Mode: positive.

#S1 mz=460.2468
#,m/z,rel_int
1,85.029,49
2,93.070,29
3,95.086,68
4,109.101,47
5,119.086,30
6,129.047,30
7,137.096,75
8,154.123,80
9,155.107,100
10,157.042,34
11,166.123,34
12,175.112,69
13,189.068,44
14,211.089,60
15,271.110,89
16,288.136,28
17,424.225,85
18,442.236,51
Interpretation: Ion C22H39NO7P+; neutral C22H38NO7P, RDBE 5; structure open. Retention 516 s.
Peaks:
  442.236 = C22H37NO6P+ (H2O lost)
  424.225 = C22H35NO5P+ (2 H2O lost)
  288.136 = C13H23NO4P+
  271.110 = C13H20O4P+
  189.068 = C8H14O3P+
  175.112 = C12H15O+
  166.123 = C10H16NO+
  155.107 = C9H15O2+
  154.123 = C9H16NO+
  137.096 = C9H13O+
  119.086 = C9H11+
  109.101 = C8H13+
  95.086 = C7H11+
  93.070 = C7H9+
  85.029 = C4H5O2+

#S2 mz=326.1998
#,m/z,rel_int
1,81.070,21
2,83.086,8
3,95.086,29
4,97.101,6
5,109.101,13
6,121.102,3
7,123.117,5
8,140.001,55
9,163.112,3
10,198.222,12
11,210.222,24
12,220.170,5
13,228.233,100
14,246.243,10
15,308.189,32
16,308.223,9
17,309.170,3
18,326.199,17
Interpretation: Likely formula C14H31NO5S ([M+H]+, ion C14H32NO5S+). Retention 517 s.
Peaks:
  326.199 = C14H32NO5S+ (precursor)
  246.243 = C14H32NO2+ (SO3 lost)
  228.233 = C14H30NO+ (H2O4S lost)
  220.170 = C14H22NO+
  198.222 = C13H28N+
  140.001 = C2H6NO4S+
  123.117 = C9H15+
  109.101 = C8H13+
  97.101 = C7H13+
  95.086 = C7H11+
  83.086 = C6H11+
  81.070 = C6H9+
Chance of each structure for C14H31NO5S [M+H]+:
  0.14 CCCCCCCCCCCC(O)C(N)COS(=O)(=O)O (in silico)
  0.86 none of these

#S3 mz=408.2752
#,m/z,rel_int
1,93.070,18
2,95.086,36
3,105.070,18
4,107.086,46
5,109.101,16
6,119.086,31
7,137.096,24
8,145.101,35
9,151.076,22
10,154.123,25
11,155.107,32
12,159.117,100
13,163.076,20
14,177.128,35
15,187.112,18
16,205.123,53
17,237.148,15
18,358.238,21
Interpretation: The ion is C23H38NO5+. Retention 520 s.
Peaks:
  358.238 = C22H32NO3+ (CH6O2 lost)
  237.148 = C14H21O3+
  205.123 = C13H17O2+
  187.112 = C13H15O+
  177.128 = C12H17O+
  163.076 = C10H11O2+
  159.117 = C12H15+
  155.107 = C9H15O2+
  154.123 = C9H16NO+
  151.076 = C9H11O2+
  145.101 = C11H13+
  137.096 = C9H13O+
  119.086 = C9H11+
  109.101 = C8H13+
  107.086 = C8H11+
  105.070 = C8H9+
  95.086 = C7H11+
  93.070 = C7H9+

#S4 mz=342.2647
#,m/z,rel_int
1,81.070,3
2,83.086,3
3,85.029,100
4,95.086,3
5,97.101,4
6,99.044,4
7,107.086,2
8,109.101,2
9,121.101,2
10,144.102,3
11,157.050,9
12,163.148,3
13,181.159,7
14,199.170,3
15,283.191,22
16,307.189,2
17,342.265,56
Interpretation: Fragments are those of a acylcarnitine. Mass fits CAR 12:1, C19H35NO4, as [M+H]+. Retention 521 s.
Peaks:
  342.265 = C19H36NO4+ (precursor)
  283.191 = C16H27O4+ (C3H9N lost)
  181.159 = C12H21O+
  157.050 = C7H9O4+
  99.044 = C5H7O2+
  85.029 = C4H5O2+

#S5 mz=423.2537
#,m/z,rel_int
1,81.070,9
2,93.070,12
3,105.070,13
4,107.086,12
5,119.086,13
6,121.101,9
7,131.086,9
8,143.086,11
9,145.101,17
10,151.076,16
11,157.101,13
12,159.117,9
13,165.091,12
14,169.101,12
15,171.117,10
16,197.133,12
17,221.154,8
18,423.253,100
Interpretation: The ion is C27H35O4+. Retention 522 s.
Peaks:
  423.253 = C27H35O4+ (precursor)
  221.154 = C14H21O2+
  197.133 = C15H17+
  171.117 = C13H15+
  169.101 = C13H13+
  165.091 = C10H13O2+
  159.117 = C12H15+
  157.101 = C12H13+
  151.076 = C9H11O2+
  145.101 = C11H13+
  143.086 = C11H11+
  131.086 = C10H11+
  121.101 = C9H13+
  119.086 = C9H11+
  107.086 = C8H11+
  105.070 = C8H9+
  93.070 = C7H9+
  81.070 = C6H9+

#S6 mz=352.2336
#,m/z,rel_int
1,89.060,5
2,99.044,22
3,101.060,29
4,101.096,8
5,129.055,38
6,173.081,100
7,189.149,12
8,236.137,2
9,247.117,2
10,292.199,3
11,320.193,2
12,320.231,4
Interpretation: Likely formula C16H30O7 ([M+NH4]+, ion C16H34NO7+). Retention 523 s.
Peaks:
  189.149 = C10H21O3+
  173.081 = C8H13O4+
  129.055 = C6H9O3+
  101.096 = C6H13O+
  101.060 = C5H9O2+
  99.044 = C5H7O2+
  89.060 = C4H9O2+
Chance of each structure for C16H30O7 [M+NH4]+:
  0.18 CCCCOCCOCCOCCOC(=O)CCCC(=O)OC (in silico)
  0.82 none of these

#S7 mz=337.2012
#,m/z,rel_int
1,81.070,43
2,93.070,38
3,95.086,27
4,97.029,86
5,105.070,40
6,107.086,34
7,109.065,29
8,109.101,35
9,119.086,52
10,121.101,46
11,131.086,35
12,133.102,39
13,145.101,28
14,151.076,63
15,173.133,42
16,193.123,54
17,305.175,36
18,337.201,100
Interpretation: The ion is C19H29O5+. Retention 524 s.
Peaks:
  337.201 = C19H29O5+ (precursor)
  305.175 = C18H25O4+ (CH4O lost)
  193.123 = C12H17O2+
  173.133 = C13H17+
  151.076 = C9H11O2+
  145.101 = C11H13+
  133.102 = C10H13+
  131.086 = C10H11+
  121.101 = C9H13+
  119.086 = C9H11+
  109.101 = C8H13+
  109.065 = C7H9O+
  107.086 = C8H11+
  105.070 = C8H9+
  97.029 = C5H5O2+
  95.086 = C7H11+
  93.070 = C7H9+
  81.070 = C6H9+

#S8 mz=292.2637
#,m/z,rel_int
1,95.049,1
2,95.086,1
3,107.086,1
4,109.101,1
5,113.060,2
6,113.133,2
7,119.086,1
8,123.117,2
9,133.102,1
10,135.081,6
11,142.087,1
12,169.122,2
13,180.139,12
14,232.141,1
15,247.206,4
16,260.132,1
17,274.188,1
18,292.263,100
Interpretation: Likely formula C19H33NO ([M+H]+, ion C19H34NO+). Likely class: Benzene and substituted derivatives. Retention 525 s.
Peaks:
  292.263 = C19H34NO+ (precursor)
  247.206 = C17H27O+ (C2H7N lost)
  180.139 = C11H18NO+
  135.081 = C9H11O+
  133.102 = C10H13+
  123.117 = C9H15+
  119.086 = C9H11+
  113.133 = C8H17+
  109.101 = C8H13+
  107.086 = C8H11+
  95.086 = C7H11+
  95.049 = C6H7O+

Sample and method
Source given for the study: environmental samples
Mass spectrometer: Q Exactive
Preparation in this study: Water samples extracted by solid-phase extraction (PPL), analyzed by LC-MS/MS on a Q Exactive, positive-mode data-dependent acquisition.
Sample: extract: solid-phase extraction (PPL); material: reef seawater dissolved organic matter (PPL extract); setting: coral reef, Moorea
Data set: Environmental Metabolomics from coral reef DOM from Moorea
